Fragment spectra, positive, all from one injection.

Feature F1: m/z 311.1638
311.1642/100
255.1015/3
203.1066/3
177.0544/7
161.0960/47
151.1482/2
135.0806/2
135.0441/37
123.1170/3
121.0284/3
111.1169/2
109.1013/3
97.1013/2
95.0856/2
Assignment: Putatively Avobenzone (C20H22O3, [M+H]+): COc1ccc(C(=O)CC(=O)c2ccc(C(C)(C)C)cc2)cc1. Belongs to Phenylpropanoids and polyketides / Linear 1,3-diarylpropanoids. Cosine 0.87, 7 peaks. RT 21.7 min.
Peak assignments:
95.0856 C7H11+
97.1013 C7H13+
109.1013 C8H13+
111.1169 C8H15+
123.1170 C9H15+
135.0441 C8H7O2+ methylenedioxybenzyl or methoxybenzoyl
161.0960 C11H13O+ (*C(=O)c1ccc(C(C)(C)C)cc1)
177.0544 C10H9O3+ (*C(=O)CC(=O)c1ccc(OC)cc1)
203.1066 C13H15O2+ (*C(=O)CC(=O)c1ccc(C(C)(C)C)cc1)
255.1015 C16H15O3+ (*c1ccc(C(=O)CC(=O)c2ccc(OC)cc2)cc1)
311.1642 C20H23O3+ precursor

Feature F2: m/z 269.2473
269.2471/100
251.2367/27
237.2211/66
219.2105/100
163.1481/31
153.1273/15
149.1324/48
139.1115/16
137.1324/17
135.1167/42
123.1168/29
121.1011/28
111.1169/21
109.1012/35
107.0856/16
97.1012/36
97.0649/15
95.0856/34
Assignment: Ion formula C17H33O2+; adduct and structure open. Class: Fatty Acyls. (p = 1.00). RT 22.5 min.
Peak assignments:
95.0856 C7H11+
97.0649 C6H9O+
97.1012 C7H13+
107.0856 C8H11+
109.1012 C8H13+
111.1169 C8H15+
121.1011 C9H13+
123.1168 C9H15+
135.1167 C10H15+
137.1324 C10H17+
139.1115 C9H15O+
153.1273 C10H17O+
219.2105 C16H27+ (loss of CH6O2)
237.2211 C16H29O+ (loss of CH4O)
251.2367 C17H31O+ (loss of H2O)
269.2471 C17H33O2+ precursor
Ranked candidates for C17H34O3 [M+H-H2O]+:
7% methyl 7-hydroxyhexadecanoate, CCCCCCCCCC(O)CCCCCC(=O)OC
7% methyl 10-hydroxyhexadecanoate, CCCCCCC(O)CCCCCCCCC(=O)OC
6% methyl 8-hydroxyhexadecanoate, CCCCCCCCC(O)CCCCCCC(=O)OC
5% methyl 6-hydroxyhexadecanoate, CCCCCCCCCCC(O)CCCCC(=O)OC
3% methyl 9-hydroxyhexadecanoate, CCCCCCCC(O)CCCCCCCC(=O)OC
72% other

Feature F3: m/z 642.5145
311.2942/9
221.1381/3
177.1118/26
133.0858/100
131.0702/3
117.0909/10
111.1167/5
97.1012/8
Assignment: C33H72NO10+; most likely C33H68O10 as [M+NH4]+. No structure assigned. Class: Organooxygen compounds. (p = 0.98). RT 25.5 min.
Peak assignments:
97.1012 C7H13+
111.1167 C8H15+
117.0909 C6H13O2+
133.0858 C6H13O3+
177.1118 C8H17O4+
311.2942 C20H39O2+
Ranked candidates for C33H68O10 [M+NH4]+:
30% CCCCCCCCCCCCCCCOCCOCCOCCOCCOCCOCCOCCOCCOCCO
3% CCCCCCCCC(C)CCCCCOCCOCCOCCOCCOCCOCCOCCOCCOCCO (in silico)
67% other

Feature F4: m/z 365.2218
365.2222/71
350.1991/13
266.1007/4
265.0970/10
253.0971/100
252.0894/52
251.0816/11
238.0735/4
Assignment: C23H29N2O2+; most likely C23H28N2O2 as [M+H]+. No structure assigned. (p = 1.00). RT 25.6 min.
Peak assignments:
251.0816 C15H11N2O2+
252.0894 C15H12N2O2+•
253.0971 C15H13N2O2+
265.0970 C16H13N2O2+
350.1991 C22H26N2O2+•
365.2222 C23H29N2O2+ precursor
Ranked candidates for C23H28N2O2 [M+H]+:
48% 1-(methylamino)-4-(octylamino)anthracene-9,10-dione, CCCCCCCCNc1ccc(NC)c2c1C(=O)c1ccccc1C2=O
3% 1-(2-ethylhexylamino)-4-(methylamino)anthracene-9,10-dione, CCCCC(CC)CNc1ccc(NC)c2c1C(=O)c1ccccc1C2=O
49% other

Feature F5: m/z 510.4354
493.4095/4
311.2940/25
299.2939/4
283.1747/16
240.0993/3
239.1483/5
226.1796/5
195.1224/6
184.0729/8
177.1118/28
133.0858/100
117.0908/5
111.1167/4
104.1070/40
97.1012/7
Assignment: Ion formula C27H60NO7+; adduct and structure open. (p = 0.95). RT 26.9 min.
Peak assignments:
97.1012 C7H13+
111.1167 C8H15+
117.0908 C6H13O2+
195.1224 C8H19O5+
226.1796 C13H24NO2+
239.1483 C10H23O6+
283.1747 C12H27O7+
493.4095 C27H57O7+ (loss of NH3)

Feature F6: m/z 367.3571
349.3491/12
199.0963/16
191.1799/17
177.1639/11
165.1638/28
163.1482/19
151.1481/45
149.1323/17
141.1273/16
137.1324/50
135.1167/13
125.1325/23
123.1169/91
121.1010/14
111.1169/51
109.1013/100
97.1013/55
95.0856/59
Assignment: C24H47O2+; most likely C24H46O2 as [M+H]+. No structure assigned. (p = 0.96). RT 28.6 min.
Peak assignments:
95.0856 C7H11+
97.1013 C7H13+
109.1013 C8H13+
111.1169 C8H15+
121.1010 C9H13+
123.1169 C9H15+
125.1325 C9H17+
135.1167 C10H15+
137.1324 C10H17+
141.1273 C9H17O+
149.1323 C11H17+
151.1481 C11H19+
163.1482 C12H19+
165.1638 C12H21+
177.1639 C13H21+
191.1799 C14H23+

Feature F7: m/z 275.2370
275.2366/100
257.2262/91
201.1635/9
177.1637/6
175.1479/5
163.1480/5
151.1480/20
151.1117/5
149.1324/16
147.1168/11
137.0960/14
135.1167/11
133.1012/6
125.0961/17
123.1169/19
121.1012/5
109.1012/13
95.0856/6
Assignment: C19H31O+; most likely C19H30O as [M+H]+. No structure assigned. (p = 0.81). RT 31.2 min.
Peak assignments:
95.0856 C7H11+
109.1012 C8H13+
121.1012 C9H13+
123.1169 C9H15+
125.0961 C8H13O+
133.1012 C10H13+
135.1167 C10H15+
137.0960 C9H13O+
147.1168 C11H15+
149.1324 C11H17+
151.1117 C10H15O+
151.1480 C11H19+
163.1480 C12H19+
175.1479 C13H19+
177.1637 C13H21+ (loss of C6H10O)
201.1635 C15H21+ (loss of C4H10O)
257.2262 C19H29+ (loss of H2O)
275.2366 C19H31O+ precursor

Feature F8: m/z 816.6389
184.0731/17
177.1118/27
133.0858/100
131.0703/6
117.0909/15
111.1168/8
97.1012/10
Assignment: C42H90NO13+; most likely C42H86O13 as [M+NH4]+. No structure assigned. Class: Organooxygen compounds. (p = 0.93). RT 32.6 min.
Peak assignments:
97.1012 C7H13+
111.1168 C8H15+
117.0909 C6H13O2+
131.0703 C6H11O3+
133.0858 C6H13O3+
177.1118 C8H17O4+
184.0731 C9H12O4+•
Ranked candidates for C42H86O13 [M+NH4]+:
49% CCCCCCCCCCCCCCCCCCOCCOCCOCCOCCOCCOCCOCCOCCOCCOCCOCCOCCO
51% other

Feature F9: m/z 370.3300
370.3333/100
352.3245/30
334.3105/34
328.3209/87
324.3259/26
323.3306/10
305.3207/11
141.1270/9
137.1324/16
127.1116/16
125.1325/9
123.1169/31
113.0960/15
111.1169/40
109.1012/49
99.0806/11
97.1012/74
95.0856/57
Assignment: C22H44NO3+; most likely C22H43NO3 as [M+H]+. No structure assigned. (p = 0.95). RT 34.9 min.
Peak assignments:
95.0856 C7H11+
97.1012 C7H13+
99.0806 C6H11O+
109.1012 C8H13+
111.1169 C8H15+
113.0960 C7H13O+
123.1169 C9H15+
125.1325 C9H17+
127.1116 C8H15O+
137.1324 C10H17+
141.1270 C9H17O+
324.3259 C21H42NO+ (loss of CH2O2)
328.3209 C20H42NO2+ (loss of C2H2O)
334.3105 C22H40NO+ (loss of 2 H2O)
370.3333 C22H44NO3+ precursor

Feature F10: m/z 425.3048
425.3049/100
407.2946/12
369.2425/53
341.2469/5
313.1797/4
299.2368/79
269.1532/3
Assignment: Ion formula C28H41O3+; adduct and structure open. (p = 0.94). RT 37.1 min.
Peak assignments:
299.2368 C21H31O+
313.1797 C20H25O3+
341.2469 C23H33O2+ (loss of C5H8O)
369.2425 C24H33O3+ (loss of C4H8)
407.2946 C28H39O2+ (loss of H2O)
425.3049 C28H41O3+ precursor

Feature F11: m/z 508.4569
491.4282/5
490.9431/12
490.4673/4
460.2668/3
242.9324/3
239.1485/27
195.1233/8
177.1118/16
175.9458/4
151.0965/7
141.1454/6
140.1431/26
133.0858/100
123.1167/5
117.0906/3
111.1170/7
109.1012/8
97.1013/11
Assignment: Ion formula C28H62NO6+; adduct and structure open. Class: Organooxygen compounds. (p = 0.99). RT 38.2 min.
Peak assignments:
97.1013 C7H13+
109.1012 C8H13+
111.1170 C8H15+
123.1167 C9H15+
151.0965 C6H15O4+
195.1233 C8H19O5+
239.1485 C10H23O6+
491.4282 C28H59O6+ (loss of NH3)

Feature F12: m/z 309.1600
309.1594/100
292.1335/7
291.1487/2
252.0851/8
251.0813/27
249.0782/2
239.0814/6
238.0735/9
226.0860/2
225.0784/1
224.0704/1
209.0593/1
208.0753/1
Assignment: C19H21N2O2+; most likely C19H20N2O2 as [M+H]+. No structure assigned. Class: Anthracenes. (p = 0.96). RT 42.6 min.
Peak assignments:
208.0753 C14H10NO+
224.0704 C14H10NO2+ (loss of C5H11N)
226.0860 C14H12NO2+ (loss of C5H9N)
238.0735 C14H10N2O2+•
239.0814 C14H11N2O2+ (loss of C5H10)
251.0813 C15H11N2O2+ (loss of C4H10)
291.1487 C19H19N2O+ (loss of H2O)
292.1335 C19H18NO2+ (loss of NH3)
309.1594 C19H21N2O2+ precursor
Ranked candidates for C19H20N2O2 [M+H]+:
7% 1-amino-4-(pentylamino)anthracene-9,10-dione, CCCCCNc1ccc(N)c2c1C(=O)c1ccccc1C2=O
5% CC(C)CCNc1ccc(N)c2c1C(=O)c1ccccc1C2=O (in silico)
88% other

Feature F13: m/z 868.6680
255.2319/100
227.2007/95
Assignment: C46H94NO13+; most likely C46H90O13 as [M+NH4]+. No structure assigned. Class: Glycerolipids. (p = 0.93). RT 44.7 min.
Peak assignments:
227.2007 C14H27O2+
255.2319 C16H31O2+
Ranked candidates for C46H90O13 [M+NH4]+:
22% CCCCCCCCCCCCCC(=O)OCCOCCOCCOCCOCCOCCOCCOCCOCCOCCOC(=O)CCCCCCCCCCC (in silico)
78% other

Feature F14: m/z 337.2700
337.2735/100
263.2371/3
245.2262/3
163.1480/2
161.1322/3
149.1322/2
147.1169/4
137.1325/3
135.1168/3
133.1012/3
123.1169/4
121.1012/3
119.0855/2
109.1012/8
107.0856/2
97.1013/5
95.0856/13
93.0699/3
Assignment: Ion formula C21H37O3+; adduct and structure open. (p = 1.00). RT 45.9 min.
Peak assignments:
93.0699 C7H9+
95.0856 C7H11+
97.1013 C7H13+
107.0856 C8H11+
109.1012 C8H13+
119.0855 C9H11+
121.1012 C9H13+
123.1169 C9H15+
133.1012 C10H13+
135.1168 C10H15+
137.1325 C10H17+
147.1169 C11H15+
149.1322 C11H17+
161.1322 C12H17+
163.1480 C12H19+
245.2262 C18H29+ (loss of C3H8O3)
263.2371 C18H31O+ (loss of C3H6O2)
337.2735 C21H37O3+ precursor

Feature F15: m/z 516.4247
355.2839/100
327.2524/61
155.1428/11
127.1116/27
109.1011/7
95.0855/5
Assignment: C29H58NO6+; most likely C29H54O6 as [M+NH4]+. No structure assigned. Class: Glycerolipids. (p = 0.99). RT 50.7 min.
Peak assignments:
95.0855 C7H11+
109.1011 C8H13+
127.1116 C8H15O+
155.1428 C10H19O+
327.2524 C19H35O4+
355.2839 C21H39O4+

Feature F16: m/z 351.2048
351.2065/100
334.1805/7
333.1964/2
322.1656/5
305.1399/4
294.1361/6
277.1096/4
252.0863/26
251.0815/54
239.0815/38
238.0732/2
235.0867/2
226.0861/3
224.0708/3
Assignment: Ion formula C22H27N2O2+; adduct and structure open. Class: Anthracenes. (p = 1.00). RT 52.5 min.
Peak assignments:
224.0708 C14H10NO2+
226.0861 C14H12NO2+
235.0867 C15H11N2O+
239.0815 C14H11N2O2+
251.0815 C15H11N2O2+
294.1361 C18H18N2O2+•
333.1964 C22H25N2O+ (loss of H2O)
334.1805 C22H24NO2+ (loss of NH3)
351.2065 C22H27N2O2+ precursor

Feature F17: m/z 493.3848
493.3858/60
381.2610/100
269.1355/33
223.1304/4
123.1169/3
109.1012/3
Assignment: C28H54NaO5+; most likely C28H54O5 as [M+Na]+. No structure assigned. (p = 0.96). RT 54.3 min.
Peak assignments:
269.1355 C12H22NaO5+
381.2610 C20H38NaO5+
493.3858 C28H54NaO5+ precursor
Ranked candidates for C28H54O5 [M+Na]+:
5% dioctyl 2-(8-hydroxyoctyl)-2-methylpropanedioate, CCCCCCCCOC(=O)C(C)(CCCCCCCCO)C(=O)OCCCCCCCC
5% 2-ethylhexyl 6-[6-(2-ethylhexoxy)-6-oxohexoxy]hexanoate, CCCCC(CC)COC(=O)CCCCCOCCCCCC(=O)OCC(CC)CCCC
90% other

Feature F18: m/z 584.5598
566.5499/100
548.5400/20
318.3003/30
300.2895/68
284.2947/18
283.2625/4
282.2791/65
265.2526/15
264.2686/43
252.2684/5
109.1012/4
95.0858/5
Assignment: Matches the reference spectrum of Cer 36:0;O3: C36H73NO4, ion [M+H]+. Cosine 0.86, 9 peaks. RT 55.2 min.
Peak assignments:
95.0858 C7H11+
252.2684 C17H34N+
264.2686 C18H34N+
265.2526 C18H33O+
282.2791 C18H36NO+
284.2947 C18H38NO+
300.2895 C18H38NO2+
318.3003 C18H40NO3+
548.5400 C36H70NO2+ (loss of 2 H2O)
566.5499 C36H72NO3+ (loss of H2O)

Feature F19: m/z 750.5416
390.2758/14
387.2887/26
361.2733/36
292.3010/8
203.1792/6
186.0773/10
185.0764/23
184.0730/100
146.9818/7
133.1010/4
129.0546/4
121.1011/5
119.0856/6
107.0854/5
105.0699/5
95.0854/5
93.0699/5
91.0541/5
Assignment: Ion formula C43H77NO7P+; adduct and structure open. Class: Glycerophospholipids. (p = 0.95). RT 56.4 min.
Peak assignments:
91.0541 C7H7+
93.0699 C7H9+
95.0854 C7H11+
105.0699 C8H9+
107.0854 C8H11+
119.0856 C9H11+
121.1011 C9H13+
129.0546 C6H9O3+
133.1010 C10H13+
184.0730 C5H15NO4P+
203.1792 C15H23+
292.3010 C20H38N+
361.2733 C23H37O3+
387.2887 C25H39O3+
390.2758 C20H41NO4P+

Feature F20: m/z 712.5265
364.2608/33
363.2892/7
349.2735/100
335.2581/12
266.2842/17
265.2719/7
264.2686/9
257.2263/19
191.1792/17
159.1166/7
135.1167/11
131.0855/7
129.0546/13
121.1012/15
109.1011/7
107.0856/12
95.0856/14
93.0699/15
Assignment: Ion formula C40H75NO7P+; adduct and structure open. Class: Glycerophospholipids. (p = 0.99). RT 56.9 min.
Peak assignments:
93.0699 C7H9+
95.0856 C7H11+
107.0856 C8H11+
109.1011 C8H13+
121.1012 C9H13+
129.0546 C6H9O3+
131.0855 C10H11+
135.1167 C10H15+
159.1166 C12H15+
191.1792 C14H23+
257.2263 C19H29+
264.2686 C18H34N+
266.2842 C18H36N+
335.2581 C21H35O3+
349.2735 C22H37O3+
363.2892 C23H39O3+
364.2608 C18H39NO4P+

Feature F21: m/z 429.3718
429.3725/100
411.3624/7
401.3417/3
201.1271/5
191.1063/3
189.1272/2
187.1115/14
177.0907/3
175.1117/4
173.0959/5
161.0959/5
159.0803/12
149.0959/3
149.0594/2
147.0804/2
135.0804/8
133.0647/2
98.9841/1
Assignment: Ion formula probably C29H49O2+. (p = 0.89). RT 57.9 min.
Peak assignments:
133.0647 C9H9O+
135.0804 C9H11O+
147.0804 C10H11O+
149.0594 C9H9O2+
149.0959 C10H13O+
159.0803 C11H11O+
161.0959 C11H13O+
173.0959 C12H13O+
175.1117 C12H15O+
177.0907 C11H13O2+
187.1115 C13H15O+
189.1272 C13H17O+
191.1063 C12H15O2+
201.1271 C14H17O+
401.3417 C27H45O2+ (loss of C2H4)
411.3624 C29H47O+ (loss of H2O)
429.3725 C29H49O2+ precursor

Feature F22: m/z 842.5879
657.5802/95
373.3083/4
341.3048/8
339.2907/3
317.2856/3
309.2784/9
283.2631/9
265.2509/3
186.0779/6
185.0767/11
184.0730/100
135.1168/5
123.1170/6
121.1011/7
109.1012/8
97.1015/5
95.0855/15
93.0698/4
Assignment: Fragments are those of a phosphatidylserine. Mass fits PS 40:3, C46H84NO10P, as [M+H]+. Only the total of carbons and double bonds is known. RT 59.1 min.
Peak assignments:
93.0698 C7H9+
95.0855 C7H11+
97.1015 C7H13+
109.1012 C8H13+
121.1011 C9H13+
123.1170 C9H15+
135.1168 C10H15+
283.2631 C18H35O2+
309.2784 C20H37O2+
341.3048 C21H41O3+
657.5802 C43H77O4+

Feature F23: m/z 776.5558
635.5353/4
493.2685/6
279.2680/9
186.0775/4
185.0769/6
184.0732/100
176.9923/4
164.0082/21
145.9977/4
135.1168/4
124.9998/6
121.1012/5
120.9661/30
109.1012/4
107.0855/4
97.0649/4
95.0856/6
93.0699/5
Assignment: Precursor ion composition C45H79NO7P+; no structure assigned. RT 60.4 min.
Peak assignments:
93.0699 C7H9+
95.0856 C7H11+
121.1012 C9H13+
124.9998 C2H6O4P+
184.0732 C5H15NO4P+
279.2680 C19H35O+
493.2685 C27H42O6P+

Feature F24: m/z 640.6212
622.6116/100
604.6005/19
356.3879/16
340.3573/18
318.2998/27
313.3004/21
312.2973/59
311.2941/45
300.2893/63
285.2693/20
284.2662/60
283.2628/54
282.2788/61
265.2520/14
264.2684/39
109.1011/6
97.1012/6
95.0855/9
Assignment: Ion formula C40H82NO4+; adduct and structure open. Class: Sphingolipids. (p = 0.98). RT 60.7 min.
Peak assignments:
95.0855 C7H11+
97.1012 C7H13+
109.1011 C8H13+
264.2684 C18H34N+
265.2520 C18H33O+
282.2788 C18H36NO+
283.2628 C18H35O2+
300.2893 C18H38NO2+
311.2941 C20H39O2+
318.2998 C18H40NO3+
340.3573 C22H46NO+
356.3879 C23H50NO+
604.6005 C40H78NO2+ (loss of 2 H2O)
622.6116 C40H80NO3+ (loss of H2O)

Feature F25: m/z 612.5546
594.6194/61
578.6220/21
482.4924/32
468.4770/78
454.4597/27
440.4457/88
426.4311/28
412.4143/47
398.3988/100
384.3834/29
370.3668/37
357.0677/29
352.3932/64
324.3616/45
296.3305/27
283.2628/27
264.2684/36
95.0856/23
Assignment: Ion formula C37H74NO5+; adduct and structure open. (p = 1.00). RT 61.7 min.
Peak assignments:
95.0856 C7H11+
264.2684 C18H34N+
283.2628 C18H35O2+
296.3305 C20H42N+
324.3616 C22H46N+
352.3932 C24H50N+
370.3668 C23H48NO2+
384.3834 C24H50NO2+
398.3988 C25H52NO2+
412.4143 C26H54NO2+
426.4311 C27H56NO2+
440.4457 C28H58NO2+
454.4597 C29H60NO2+
468.4770 C30H62NO2+
482.4924 C31H64NO2+

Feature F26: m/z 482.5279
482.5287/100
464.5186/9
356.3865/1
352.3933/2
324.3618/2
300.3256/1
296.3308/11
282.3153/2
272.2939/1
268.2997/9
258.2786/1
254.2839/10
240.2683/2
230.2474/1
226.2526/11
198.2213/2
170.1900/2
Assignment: C32H68NO+; most likely C32H67NO as [M+H]+. No structure assigned. Class: Organonitrogen compounds. (p = 0.95). RT 62.5 min.
Peak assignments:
170.1900 C11H24N+
198.2213 C13H28N+
226.2526 C15H32N+
230.2474 C14H32NO+
240.2683 C16H34N+
254.2839 C17H36N+
258.2786 C16H36NO+
268.2997 C18H38N+
272.2939 C17H38NO+
282.3153 C19H40N+
296.3308 C20H42N+
300.3256 C19H42NO+
324.3618 C22H46N+
352.3933 C24H50N+
356.3865 C23H50NO+
464.5186 C32H66N+ (loss of H2O)
482.5287 C32H68NO+ precursor
Ranked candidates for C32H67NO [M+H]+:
7% CCCCCCCCCCCCCCCCCC[NH+]([O-])CCCCCCCCCCCCCC (in silico)
6% N,N-dihexadecylhydroxylamine, CCCCCCCCCCCCCCCCN(O)CCCCCCCCCCCCCCCC
87% other

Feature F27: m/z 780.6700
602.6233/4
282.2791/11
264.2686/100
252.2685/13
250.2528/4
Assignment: C47H90NO7+; most likely C47H91NO8 as [M+H-H2O]+. No structure assigned. Class: Sphingolipids. (p = 0.99). RT 63.1 min.
Peak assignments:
252.2685 C17H34N+
264.2686 C18H34N+
282.2791 C18H36NO+
602.6233 C41H80NO+

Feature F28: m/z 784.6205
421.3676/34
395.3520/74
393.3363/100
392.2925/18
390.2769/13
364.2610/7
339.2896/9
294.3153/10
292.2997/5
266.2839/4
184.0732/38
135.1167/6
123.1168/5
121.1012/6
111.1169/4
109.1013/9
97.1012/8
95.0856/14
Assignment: Ion formula C45H87NO7P+; adduct and structure open. Class: Glycerophospholipids. (p = 0.97). RT 64.0 min.
Peak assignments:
95.0856 C7H11+
97.1012 C7H13+
109.1013 C8H13+
111.1169 C8H15+
121.1012 C9H13+
123.1168 C9H15+
135.1167 C10H15+
184.0732 C5H15NO4P+
266.2839 C18H36N+
292.2997 C20H38N+
294.3153 C20H40N+
339.2896 C21H39O3+
393.3363 C25H45O3+
395.3520 C25H47O3+
421.3676 C27H49O3+

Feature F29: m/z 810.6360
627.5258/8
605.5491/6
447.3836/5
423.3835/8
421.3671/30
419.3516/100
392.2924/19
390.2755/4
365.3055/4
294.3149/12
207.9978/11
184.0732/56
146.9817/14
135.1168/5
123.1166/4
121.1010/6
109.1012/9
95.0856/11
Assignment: C47H89NO7P+; most likely C47H88NO7P as [M+H]+. No structure assigned. Class: Glycerophospholipids. (p = 0.95). RT 64.4 min.
Peak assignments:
95.0856 C7H11+
109.1012 C8H13+
121.1010 C9H13+
123.1166 C9H15+
135.1168 C10H15+
184.0732 C5H15NO4P+
294.3149 C20H40N+
419.3516 C27H47O3+
421.3671 C27H49O3+
423.3835 C27H51O3+
447.3836 C29H51O3+
605.5491 C39H73O4+

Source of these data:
Organism: Homo sapiens
Mass spectrometer: LTQ Orbitrap Velos
Method: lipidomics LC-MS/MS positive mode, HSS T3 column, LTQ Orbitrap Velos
Time: 48 h
Treatment: mock infection
Material: primary human airway epithelial cells
Title: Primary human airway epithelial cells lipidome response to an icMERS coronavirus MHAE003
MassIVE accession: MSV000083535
